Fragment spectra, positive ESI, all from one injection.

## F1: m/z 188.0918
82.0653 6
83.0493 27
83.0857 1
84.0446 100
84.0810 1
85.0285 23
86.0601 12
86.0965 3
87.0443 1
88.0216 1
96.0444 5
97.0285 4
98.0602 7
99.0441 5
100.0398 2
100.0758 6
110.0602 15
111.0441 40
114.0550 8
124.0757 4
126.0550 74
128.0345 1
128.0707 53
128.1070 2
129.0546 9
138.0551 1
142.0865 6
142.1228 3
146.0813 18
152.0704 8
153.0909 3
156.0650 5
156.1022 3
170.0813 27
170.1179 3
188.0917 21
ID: The ion is C8H14NO4+. Class: Organooxygen compounds. Confidence 1.00. tR 1.1 min.
Peaks: 188.0917: C8H14NO4+ (precursor) | 170.0813: C8H12NO3+ loss of H2O | 156.0650: C7H10NO3+ loss of CH4O | 152.0704: C8H10NO2+ loss of 2 H2O | 146.0813: C6H12NO3+ loss of C2H2O | 142.0865: C7H12NO2+ loss of CH2O2 | 129.0546: C6H9O3+ loss of C2H5NO | 128.0707: C6H10NO2+ loss of C2H4O2 | 126.0550: C6H8NO2+ loss of C2H6O2 | 124.0757: C7H10NO+ loss of CH2O2 + H2O | 114.0550: C5H8NO2+ loss of C3H6O2 | 111.0441: C6H7O2+ loss of C2H7NO2 | 110.0602: C6H8NO+ loss of C2H6O3 | 100.0758: C5H10NO+ loss of C3H4O3 | 99.0441: C5H7O2+ loss of C3H7NO2 | 98.0602: C5H8NO+ loss of C3H6O3 | 97.0285: C5H5O2+ loss of C3H9NO2 | 96.0444: C5H6NO+ loss of C3H8O3 | 86.0601: C4H8NO+ | 85.0285: C4H5O2+ | 84.0446: C4H6NO+ | 83.0493: C5H7O+ | 82.0653: C5H8N+

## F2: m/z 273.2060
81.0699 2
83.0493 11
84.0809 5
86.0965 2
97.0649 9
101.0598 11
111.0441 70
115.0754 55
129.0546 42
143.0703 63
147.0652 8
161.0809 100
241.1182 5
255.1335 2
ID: Ion C15H29O4+, likely [M+H]+ of C15H28O4; structure open. Class: Fatty Acyls. Confidence 0.99. tR 1.0 min.
Peaks: 161.0809: C7H13O4+ | 147.0652: C6H11O4+ | 143.0703: C7H11O3+ | 129.0546: C6H9O3+ | 115.0754: C6H11O2+ | 111.0441: C6H7O2+ | 101.0598: C5H9O2+ | 97.0649: C6H9O+ | 83.0493: C5H7O+

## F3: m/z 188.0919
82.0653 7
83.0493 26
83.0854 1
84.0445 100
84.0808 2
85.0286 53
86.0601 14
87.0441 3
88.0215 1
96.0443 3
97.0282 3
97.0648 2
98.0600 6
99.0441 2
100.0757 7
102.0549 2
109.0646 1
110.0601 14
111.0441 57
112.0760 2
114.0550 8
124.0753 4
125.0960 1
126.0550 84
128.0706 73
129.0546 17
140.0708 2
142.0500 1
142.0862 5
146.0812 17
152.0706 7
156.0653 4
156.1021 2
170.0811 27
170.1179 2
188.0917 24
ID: The ion is C8H14NO4+. Class: Organooxygen compounds. Confidence 1.00. tR 1.0 min.
Peaks: 188.0917: C8H14NO4+ (precursor) | 170.0811: C8H12NO3+ loss of H2O | 152.0706: C8H10NO2+ loss of 2 H2O | 146.0812: C6H12NO3+ loss of C2H2O | 142.0862: C7H12NO2+ loss of CH2O2 | 129.0546: C6H9O3+ loss of C2H5NO | 128.0706: C6H10NO2+ loss of C2H4O2 | 126.0550: C6H8NO2+ loss of C2H6O2 | 124.0753: C7H10NO+ loss of CH2O2 + H2O | 114.0550: C5H8NO2+ loss of C3H6O2 | 111.0441: C6H7O2+ loss of C2H7NO2 | 110.0601: C6H8NO+ loss of C2H6O3 | 100.0757: C5H10NO+ loss of C3H4O3 | 98.0600: C5H8NO+ loss of C3H6O3 | 86.0601: C4H8NO+ | 85.0286: C4H5O2+ | 84.0445: C4H6NO+ | 83.0493: C5H7O+ | 82.0653: C5H8N+

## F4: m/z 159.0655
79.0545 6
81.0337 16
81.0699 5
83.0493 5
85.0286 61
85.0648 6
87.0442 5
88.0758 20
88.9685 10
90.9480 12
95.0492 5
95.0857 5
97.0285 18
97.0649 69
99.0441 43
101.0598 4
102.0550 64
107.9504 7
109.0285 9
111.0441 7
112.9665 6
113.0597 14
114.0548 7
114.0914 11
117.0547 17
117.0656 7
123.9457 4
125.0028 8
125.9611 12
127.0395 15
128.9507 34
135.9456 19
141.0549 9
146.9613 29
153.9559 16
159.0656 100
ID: The ion is C7H11O4+. May be an in-source fragment. Confidence 0.97. tR 0.9 min.
Peaks: 159.0656: C7H11O4+ (precursor) | 141.0549: C7H9O3+ loss of H2O | 127.0395: C6H7O3+ loss of CH4O | 117.0547: C5H9O3+ loss of C2H2O | 113.0597: C6H9O2+ loss of CH2O2 | 111.0441: C6H7O2+ loss of CH4O2 | 109.0285: C6H5O2+ loss of CH6O2 | 101.0598: C5H9O2+ loss of C2H2O2 | 99.0441: C5H7O2+ loss of C2H4O2 | 97.0649: C6H9O+ loss of CH2O3 | 97.0285: C5H5O2+ loss of C2H6O2 | 95.0492: C6H7O+ loss of CH2O2 + H2O | 87.0442: C4H7O2+ loss of C3H4O2 | 85.0648: C5H9O+ loss of C2H2O3 | 85.0286: C4H5O2+ loss of C3H6O2 | 83.0493: C5H7O+ loss of C2H4O3 | 81.0699: C6H9+ loss of CH2O4 | 81.0337: C5H5O+ loss of C2H6O3 | 79.0545: C6H7+ loss of CH4O4

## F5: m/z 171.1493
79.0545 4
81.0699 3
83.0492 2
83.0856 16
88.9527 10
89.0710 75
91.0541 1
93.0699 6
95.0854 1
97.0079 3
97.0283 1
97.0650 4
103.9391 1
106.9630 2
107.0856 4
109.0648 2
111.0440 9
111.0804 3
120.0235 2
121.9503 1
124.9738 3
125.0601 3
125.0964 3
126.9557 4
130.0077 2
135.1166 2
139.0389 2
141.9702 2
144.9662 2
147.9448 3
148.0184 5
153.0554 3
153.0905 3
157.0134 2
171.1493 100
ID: Ion C9H19N2O+, likely [M+H]+ of C9H18N2O; structure open. Confidence 0.96. tR 0.8 min.
Peaks: 171.1493: C9H19N2O+ (precursor) | 125.0964: C8H13O+ loss of CH6N2 | 111.0804: C7H11O+ loss of C2H8N2 | 107.0856: C8H11+ loss of CH8N2O | 97.0650: C6H9O+ loss of C3H10N2 | 93.0699: C7H9+ loss of C2H10N2O | 89.0710: C3H9N2O+ loss of C6H10 | 83.0856: C6H11+ loss of C3H8N2O | 79.0545: C6H7+ loss of C3H12N2O

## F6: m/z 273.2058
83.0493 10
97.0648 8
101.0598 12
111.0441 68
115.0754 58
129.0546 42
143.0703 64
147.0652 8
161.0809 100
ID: Ion C15H29O4+, likely [M+H]+ of C15H28O4; structure open. Class: Fatty Acyls. Confidence 0.99. tR 0.8 min.
Peaks: 161.0809: C7H13O4+ | 147.0652: C6H11O4+ | 143.0703: C7H11O3+ | 129.0546: C6H9O3+ | 115.0754: C6H11O2+ | 111.0441: C6H7O2+ | 101.0598: C5H9O2+ | 97.0648: C6H9O+ | 83.0493: C5H7O+

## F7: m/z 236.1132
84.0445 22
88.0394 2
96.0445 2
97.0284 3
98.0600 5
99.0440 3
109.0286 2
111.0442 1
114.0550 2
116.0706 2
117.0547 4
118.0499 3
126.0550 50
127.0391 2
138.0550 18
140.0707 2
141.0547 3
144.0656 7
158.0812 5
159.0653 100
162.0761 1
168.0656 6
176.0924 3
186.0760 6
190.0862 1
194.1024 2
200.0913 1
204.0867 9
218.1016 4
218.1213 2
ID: Ion C9H18NO6+, likely [M+H]+ of C9H17NO6; structure open. Confidence 0.90. tR 0.9 min.
Peaks: 204.0867: C8H14NO5+ loss of CH4O | 186.0760: C8H12NO4+ loss of CH6O2 | 168.0656: C8H10NO3+ loss of CH8O3 | 159.0653: C7H11O4+ loss of C2H7NO2 | 158.0812: C7H12NO3+ loss of C2H6O3 | 144.0656: C6H10NO3+ loss of C3H8O3 | 138.0550: C7H8NO2+ loss of C2H10O4 | 126.0550: C6H8NO2+ | 117.0547: C5H9O3+ | 98.0600: C5H8NO+ | 84.0445: C4H6NO+

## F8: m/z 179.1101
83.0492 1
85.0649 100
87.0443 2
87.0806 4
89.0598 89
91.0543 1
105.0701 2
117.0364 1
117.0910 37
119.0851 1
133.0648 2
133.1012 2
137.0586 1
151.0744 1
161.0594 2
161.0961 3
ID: C8H19O2S+ fits the precursor and fragments; [M+H]+ of C8H18O2S. Structure not assigned. tR 1.0 min.
Peaks: 117.0910: C6H13O2+ loss of C2H6S | 85.0649: C5H9O+ loss of C3H10OS

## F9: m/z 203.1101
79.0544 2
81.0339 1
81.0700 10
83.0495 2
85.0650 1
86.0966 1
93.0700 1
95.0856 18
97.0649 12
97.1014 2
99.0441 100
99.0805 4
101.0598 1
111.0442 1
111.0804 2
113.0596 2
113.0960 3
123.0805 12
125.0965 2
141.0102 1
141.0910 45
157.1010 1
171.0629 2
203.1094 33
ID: Tentative composition C10H19O2S+. Confidence 0.82. tR 1.2 min.
Peaks: 203.1094: C10H19O2S+ (precursor) | 141.0910: C8H13O2+ loss of C2H6S | 123.0805: C8H11O+ loss of C2H8OS | 99.0805: C6H11O+ | 99.0441: C5H7O2+ | 97.0649: C6H9O+ | 95.0856: C7H11+ | 81.0700: C6H9+

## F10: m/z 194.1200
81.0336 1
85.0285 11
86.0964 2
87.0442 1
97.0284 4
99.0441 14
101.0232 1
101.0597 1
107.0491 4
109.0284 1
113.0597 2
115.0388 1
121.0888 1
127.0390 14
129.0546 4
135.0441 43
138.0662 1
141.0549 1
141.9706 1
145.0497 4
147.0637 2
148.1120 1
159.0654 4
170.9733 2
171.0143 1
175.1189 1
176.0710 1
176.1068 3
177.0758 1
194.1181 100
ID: The ion is C11H16NO2+. Confidence 0.91. tR 0.9 min.
Peaks: 194.1181: C11H16NO2+ (precursor) | 176.1068: C11H14NO+ loss of H2O | 135.0441: C8H7O2+ loss of C3H9N | 113.0597: C6H9O2+ loss of C5H7N | 107.0491: C7H7O+ loss of C4H9NO | 99.0441: C5H7O2+ loss of C6H9N | 97.0284: C5H5O2+ loss of C6H11N | 85.0285: C4H5O2+

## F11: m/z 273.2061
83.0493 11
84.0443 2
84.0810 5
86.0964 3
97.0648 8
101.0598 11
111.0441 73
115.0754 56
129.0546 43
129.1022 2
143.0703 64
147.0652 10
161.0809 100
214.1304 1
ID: Ion C15H29O4+, likely [M+H]+ of C15H28O4; structure open. Class: Fatty Acyls. Confidence 0.99. tR 0.9 min.
Peaks: 161.0809: C7H13O4+ | 147.0652: C6H11O4+ | 143.0703: C7H11O3+ | 129.0546: C6H9O3+ | 115.0754: C6H11O2+ | 111.0441: C6H7O2+ | 101.0598: C5H9O2+ | 97.0648: C6H9O+ | 83.0493: C5H7O+

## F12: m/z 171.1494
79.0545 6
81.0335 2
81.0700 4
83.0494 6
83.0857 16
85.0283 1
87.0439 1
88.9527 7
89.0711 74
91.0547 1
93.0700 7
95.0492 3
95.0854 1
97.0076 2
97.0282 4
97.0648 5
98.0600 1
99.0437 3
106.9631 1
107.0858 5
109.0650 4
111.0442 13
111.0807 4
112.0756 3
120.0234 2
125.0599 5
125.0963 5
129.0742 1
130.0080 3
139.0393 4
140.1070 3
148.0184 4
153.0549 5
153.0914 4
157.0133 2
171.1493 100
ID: Ion C9H19N2O+, likely [M+H]+ of C9H18N2O; structure open. Confidence 0.95. tR 1.2 min.
Peaks: 171.1493: C9H19N2O+ (precursor) | 140.1070: C8H14NO+ loss of CH5N | 125.0963: C8H13O+ loss of CH6N2 | 111.0807: C7H11O+ loss of C2H8N2 | 107.0858: C8H11+ loss of CH8N2O | 97.0648: C6H9O+ loss of C3H10N2 | 93.0700: C7H9+ loss of C2H10N2O | 89.0711: C3H9N2O+ loss of C6H10 | 83.0857: C6H11+ loss of C3H8N2O | 83.0494: C5H7O+ loss of C4H12N2 | 81.0700: C6H9+ loss of C3H10N2O | 79.0545: C6H7+ loss of C3H12N2O

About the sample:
Source given for the study: environmental samples
Instrument: Q Exactive
Material: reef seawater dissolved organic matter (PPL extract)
Extract: solid-phase extraction (PPL)
Setting: coral reef, Moorea
Title: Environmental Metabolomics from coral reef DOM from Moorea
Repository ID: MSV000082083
